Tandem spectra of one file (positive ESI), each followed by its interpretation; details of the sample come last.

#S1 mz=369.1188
81.0337 ... 7 = C5H5O+;
83.0494 ... 7 = C5H7O+;
88.8641 ... 4;
109.0283 ... 4 = C6H5O2+;
119.0494 ... 16 = C8H7O+;
147.0441 ... 24 = C9H7O2+;
168.8454 ... 4;
175.0391 ... 72 = C10H7O3+ loss of C7H14O6;
177.2264 ... 4;
207.0654 ... 100 = C11H11O4+ loss of C6H10O5;
351.1066 ... 18 = C17H19O8+ loss of H2O
Annotation: Composition C17H21O9+; not identified further. Confidence 1.00. tR 149 s.

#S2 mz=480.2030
91.0542 ... 3;
93.0700 ... 3;
107.0490 ... 6 = C7H7O+;
121.0649 ... 33 = C8H9O+;
145.0285 ... 19 = C9H5O2+;
147.0439 ... 3;
149.0597 ... 4 = C9H9O2+;
175.0394 ... 20 = C10H7O3+;
177.0548 ... 100 = C10H9O3+;
192.0656 ... 6 = C10H10NO3+;
201.0542 ... 17 = C12H9O3+;
295.0952 ... 26;
307.0949 ... 9;
312.1222 ... 24 = C18H18NO4+ loss of C9H12O3;
314.1358 ... 4;
325.1066 ... 14 = C19H17O5+ loss of C8H13NO2;
432.1811 ... 15 = C26H26NO5+ loss of CH4O2
Annotation: Likely formula C27H29NO7 ([M+H]+, ion C27H30NO7+). Confidence 0.93. tR 185 s.
Ranked candidates for C27H29NO7 [M+H]+: COc1cc(C=CC(=O)NCCc2ccc(O)cc2)ccc1OC(CO)C(O)c1ccc(O)cc1 (in silico), p=0.16; not listed, p=0.84

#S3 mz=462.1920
107.0490 ... 27 = C7H7O+;
121.0647 ... 36 = C8H9O+;
131.0492 ... 12 = C9H7O+;
133.0287 ... 4 = C8H5O2+;
175.0394 ... 6 = C10H7O3+;
201.0547 ... 18 = C12H9O3+;
235.0755 ... 12 = C16H11O2+;
247.0753 ... 9 = C17H11O2+;
257.0608 ... 17;
263.0708 ... 12 = C17H11O3+ loss of C10H17NO3;
265.0854 ... 17 = C17H13O3+ loss of C10H15NO3;
267.1016 ... 14 = C17H15O3+ loss of C10H13NO3;
275.0707 ... 5 = C18H11O3+ loss of C9H17NO3;
277.0855 ... 15 = C18H13O3+ loss of C9H15NO3;
279.0997 ... 5;
289.0848 ... 20;
292.0724 ... 5;
295.0959 ... 100 = C18H15O4+ loss of C9H13NO2;
307.0957 ... 52 = C19H15O4+ loss of C8H13NO2;
325.1069 ... 4 = C19H17O5+ loss of C8H11NO;
432.1808 ... 39 = C26H26NO5+ loss of CH2O;
462.1914 ... 20 = precursor
Annotation: Likely formula C27H27NO6 ([M+H]+, ion C27H28NO6+). Confidence 0.93. tR 211 s.
Ranked candidates for C27H27NO6 [M+H]+: COc1cc(C=CC(=O)NCCc2ccc(O)cc2)cc2c1OC(c1ccc(O)cc1)C2CO (in silico), p=0.15; not listed, p=0.85

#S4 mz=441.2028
145.0280 ... 22 = C9H5O2+;
177.0546 ... 100 = C10H9O3+ feruloyl acylium;
265.1545 ... 33 = C14H21N2O3+ (piece *NCCCCNC(=O)C=Cc1ccc(O)c(OC)c1)
Annotation: Best structure, with high confidence: Diferuloyl putrescine, COc1cc(C=CC(=O)NCCCCNC(=O)C=Cc2ccc(O)c(OC)c2)ccc1O (C24H28N2O6, [M+H]+). Confidence 0.94. tR 193 s.
Ranked candidates for C24H28N2O6 [M+H]+: Diferuloyl putrescine, COc1cc(C=CC(=O)NCCCCNC(=O)C=Cc2ccc(O)c(OC)c2)ccc1O, p=0.94; not listed, p=0.06

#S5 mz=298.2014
79.9838 ... 5;
119.0857 ... 7 = C9H11+ loss of C7H17NO4;
136.1122 ... 34 = C9H14N+ loss of C7H14O4;
137.0965 ... 7 = C9H13O+ loss of C7H15NO3;
139.0348 ... 5;
165.0912 ... 31 = C10H13O2+ loss of C6H15NO2;
178.1227 ... 7 = C11H16NO+ loss of C5H12O3;
182.1175 ... 42 = C10H16NO2+ loss of C6H12O2;
183.1022 ... 8 = C10H15O3+ loss of C6H13NO;
224.1282 ... 25 = C12H18NO3+ loss of C4H10O;
238.1800 ... 65 = C14H24NO2+ loss of C2H4O2;
238.2548 ... 6;
240.0258 ... 6;
256.1908 ... 100 = C14H26NO3+ loss of C2H2O;
280.1910 ... 11 = C16H26NO3+ loss of H2O;
289.2122 ... 6;
298.2009 ... 37 = precursor
Annotation: Best ion formula, uncertain: C16H28NO4+. Confidence 0.81. tR 253 s.

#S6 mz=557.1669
145.0285 ... 25 = C9H5O2+;
169.0497 ... 11 = C8H9O4+;
177.0547 ... 100 = C10H9O3+
Annotation: Composition C28H29O12+; not identified further. Confidence 0.91. tR 248 s.

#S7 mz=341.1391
105.0698 ... 5 = C8H9+;
137.0598 ... 100 = C8H9O2+;
161.0598 ... 16 = C10H9O2+ loss of C10H12O3;
167.0702 ... 7 = C9H11O3+ loss of C11H10O2;
175.0756 ... 30 = C11H11O2+ loss of C9H10O3;
187.0759 ... 25 = C12H11O2+ loss of C8H10O3;
191.0858 ... 6 = C15H11+ loss of C5H10O5;
199.0758 ... 11 = C13H11O2+ loss of C7H10O3;
219.0809 ... 11 = C16H11O+ loss of C4H10O4;
231.0803 ... 10 = C17H11O+ loss of C3H10O4;
247.0757 ... 6 = C17H11O2+ loss of C3H10O3;
248.0836 ... 5;
251.1066 ... 31 = C17H15O2+ loss of C3H6O3;
277.0850 ... 5 = C18H13O3+ loss of C2H8O2;
279.1013 ... 16 = C18H15O3+ loss of C2H6O2;
281.1151 ... 10;
291.1020 ... 8 = C19H15O3+ loss of CH6O2;
292.1091 ... 3;
309.1114 ... 7 = C19H17O4+ loss of CH4O;
311.1279 ... 16 = C19H19O4+ loss of CH2O
Annotation: Composition C20H21O5+; not identified further. Confidence 1.00. tR 159 s.

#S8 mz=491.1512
85.0285 ... 6 = C4H5O2+;
97.0285 ... 4;
109.0286 ... 6 = C6H5O2+;
120.0447 ... 3;
123.0439 ... 3;
127.0391 ... 10 = C6H7O3+;
149.0473 ... 5;
165.0425 ... 4;
166.0501 ... 100 = C8H8NO3+;
194.0450 ... 23 = C9H8NO4+;
208.0607 ... 14 = C10H10NO4+;
226.0714 ... 6 = C10H12NO5+
Annotation: Likely formula C19H23NO13 ([M+NH4]+, ion C19H27N2O13+). Confidence 0.92. tR 161 s.
Ranked candidates for C19H23NO13 [M+NH4]+: COc1ccc2c(c1)OC(OC1OC(COC(=O)CC(=O)O)C(O)C(O)C1O)C(=O)N2OC (in silico), p=0.15; not listed, p=0.85

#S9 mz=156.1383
85.0647 ... 100 = C5H9O+ loss of C4H9N;
110.0712 ... 9;
114.0557 ... 10;
114.9662 ... 10;
156.1385 ... 15 = precursor
Annotation: Composition C9H18NO+; not identified further. Confidence 0.99. tR 173 s.

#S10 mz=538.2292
137.0599 ... 100 = C8H9O2+;
151.0757 ... 3;
161.0602 ... 21 = C10H9O2+;
175.0756 ... 31 = C11H11O2+;
187.0754 ... 18 = C12H11O2+;
199.0764 ... 8 = C13H11O2+;
219.0818 ... 10;
247.0763 ... 7 = C17H11O2+;
251.1067 ... 36 = C17H15O2+;
279.1016 ... 39 = C18H15O3+;
291.1019 ... 6 = C19H15O3+;
311.1274 ... 73 = C19H19O4+;
323.1285 ... 10;
341.1410 ... 7
Annotation: C26H32O11, [M+NH4]+: Dehydrodiconiferyl alcohol 4-O-beta-D-glucopyranoside or an isomer (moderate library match). COc1cc(C2Oc3c(OC)cc(C=CCO)cc3C2CO)ccc1OC1OC(CO)C(O)C(O)C1O. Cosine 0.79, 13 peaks. tR 160 s.

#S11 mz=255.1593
95.0855 ... 5 = C7H11+ loss of C7H12O4;
109.1012 ... 17 = C8H13+ loss of C6H10O4;
125.0961 ... 5 = C8H13O+ loss of C6H10O3;
135.0804 ... 3;
137.0962 ... 6 = C9H13O+ loss of C5H10O3;
139.0753 ... 13 = C8H11O2+ loss of C6H12O2;
149.1326 ... 11 = C11H17+ loss of C3H6O4;
151.1482 ... 11 = C11H19+ loss of C3H4O4;
167.1431 ... 9 = C11H19O+ loss of C3H4O3;
191.1431 ... 4 = C13H19O+ loss of CH2O2 + H2O;
193.1588 ... 4;
195.1380 ... 100 = C12H19O2+ loss of C2H4O2;
255.1587 ... 9 = precursor
Annotation: Composition C14H23O4+; not identified further. Confidence 0.99. tR 249 s.

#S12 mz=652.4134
87.0442 ... 14 = C4H7O2+;
89.0598 ... 100 = C4H9O2+;
131.0708 ... 4 = C6H11O3+;
133.0861 ... 61 = C6H13O3+;
177.1123 ... 15 = C8H17O4+
Annotation: Level 3: C28H58O15 | [M+NH4]+ | HO-PEG14-OH or isomer | OCCOCCOCCOCCOCCOCCOCCOCCOCCOCCOCCOCCOCCOCCO. tR 153 s.

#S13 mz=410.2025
85.0283 ... 4;
97.1013 ... 77 = C7H13+;
125.0961 ... 88 = C8H13O+;
141.0182 ... 12 = C6H5O4+;
199.1329 ... 100 = C11H19O3+;
217.1434 ... 52 = C11H21O4+ loss of C6H11NO6
Annotation: Likely formula C17H28O10 ([M+NH4]+, ion C17H32NO10+). Confidence 0.99. tR 176 s.

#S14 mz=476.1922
85.0285 ... 3;
121.0650 ... 13 = C8H9O+;
145.0285 ... 15 = C9H5O2+;
177.0548 ... 100 = C10H9O3+;
314.1383 ... 77 = C18H20NO4+ loss of C6H10O5
Annotation: Composition C24H30NO9+; not identified further. Confidence 1.00. tR 154 s.

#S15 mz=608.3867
87.0442 ... 14 = C4H7O2+;
89.0598 ... 100 = C4H9O2+;
133.0860 ... 69 = C6H13O3+;
177.1126 ... 21 = C8H17O4+;
221.1388 ... 4 = C10H21O5+;
591.3629 ... 6
Annotation: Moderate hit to HO-PEG13-OH, OCCOCCOCCOCCOCCOCCOCCOCCOCCOCCOCCOCCOCCO; C26H54O14 as [M+NH4]+. The formula is firmer than the structure. tR 149 s.

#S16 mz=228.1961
81.0700 ... 46 = C6H9+ loss of C7H17NO2;
83.0856 ... 37 = C6H11+ loss of C7H15NO2;
91.0533 ... 5 = C7H7+ loss of C6H19NO2;
93.0701 ... 8 = C7H9+ loss of C6H17NO2;
95.0855 ... 100 = C7H11+ loss of C6H15NO2;
97.0650 ... 9 = C6H9O+ loss of C7H17NO;
97.1012 ... 33 = C7H13+ loss of C6H13NO2;
107.0863 ... 5 = C8H11+ loss of C5H15NO2;
109.1013 ... 50 = C8H13+ loss of C5H13NO2;
119.0859 ... 12 = C9H11+ loss of C4H15NO2;
133.1010 ... 26 = C10H13+ loss of C3H13NO2;
137.0965 ... 7;
146.8981 ... 5;
147.1169 ... 21 = C11H15+ loss of C2H11NO2;
151.1480 ... 6 = C11H19+ loss of C2H7NO2;
163.9403 ... 6;
175.1483 ... 62 = C13H19+ loss of 2 H2O + NH3;
181.9497 ... 6;
193.1586 ... 27 = C13H21O+ loss of H2O + NH3;
202.0408 ... 5;
211.1702 ... 6 = C13H23O2+ loss of NH3;
228.1966 ... 11 = precursor
Annotation: Composition C13H26NO2+; not identified further. Confidence 1.00. tR 244 s.

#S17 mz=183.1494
85.0648 ... 9 = C5H9O+ loss of C5H10N2;
100.0756 ... 13 = C5H10NO+ loss of C5H9N;
113.9636 ... 13;
131.9743 ... 5;
156.1384 ... 100 = C9H18NO+ loss of HCN;
183.1492 ... 14 = precursor
Annotation: Likely formula C10H18N2O ([M+H]+, ion C10H19N2O+). Confidence 0.94. tR 170 s.

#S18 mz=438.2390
119.0485 ... 5 = C8H7O+;
147.0442 ... 88 = C9H7O2+;
179.0907 ... 5;
204.1021 ... 100 = C12H14NO2+;
217.7687 ... 5;
221.1287 ... 7 = C12H17N2O2+;
274.1893 ... 6;
275.1750 ... 28 = C16H23N2O2+ loss of C9H9NO2;
292.2025 ... 66 = C16H26N3O2+ loss of C9H6O2;
352.8766 ... 5;
438.2385 ... 67 = precursor
Annotation: [M+H]+ of C25H31N3O4. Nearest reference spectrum Dicoumaroyl Spermidine, O=C(C=Cc1ccc(O)cc1)NCCCCNCCCNC(=O)C=Cc1ccc(O)cc1; the fit is partial, so an isomer is as likely. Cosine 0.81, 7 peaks. tR 151 s.

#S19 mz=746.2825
107.0490 ... 4;
119.0491 ... 8 = C8H7O+;
147.0441 ... 100 = C9H7O2+;
167.0707 ... 8 = C9H11O3+;
229.0869 ... 6 = C14H13O3+;
231.1010 ... 7 = C14H15O3+;
263.1053 ... 3;
308.1040 ... 3;
319.0954 ... 3;
323.1281 ... 6 = C20H19O4+;
336.0995 ... 3;
337.1062 ... 3;
351.1234 ... 13 = C21H19O5+;
368.1264 ... 7;
383.1492 ... 70 = C22H23O6+
Annotation: Likely formula C40H40O13 ([M+NH4]+, ion C40H44NO13+). Confidence 0.99. tR 264 s.
Ranked candidates for C40H40O13 [M+NH4]+: COc1cc(C2OC(c3cc(OC)c(O)c(OC)c3)C(COC(=O)C=Cc3ccc(O)cc3)C2COC(=O)C=Cc2ccc(O)cc2)cc(OC)c1O, p=0.30; COc1cc(C2OC(c3cc(OC)c(O)c(OC)c3)C(COC(=O)C=Cc3ccc(O)cc3)C2COC(=O)C=Cc2ccc(O)cc2)cc(CO)c1O, p=0.07; not listed, p=0.63

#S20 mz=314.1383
121.0648 ... 30 = C8H9O+ (piece *CCc1ccc(O)cc1);
145.0284 ... 28 = C9H5O2+ loss of C9H15NO2;
177.0547 ... 100 = C10H9O3+ feruloyl acylium;
314.1379 ... 21 = precursor
Annotation: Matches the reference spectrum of feruloyltyramine. Formula C18H19NO4, ion [M+H]+, structure COc1cc(C=CC(=O)NCCc2ccc(O)cc2)ccc1O. tR 188 s.

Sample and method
Organism: Zea mays, Bacillus subtilis
MS platform: Q-Exactive
Preparation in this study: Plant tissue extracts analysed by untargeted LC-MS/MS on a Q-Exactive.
Sample metadata: time: time point T4; material: root
Title: Corn Time Laps II
Tags: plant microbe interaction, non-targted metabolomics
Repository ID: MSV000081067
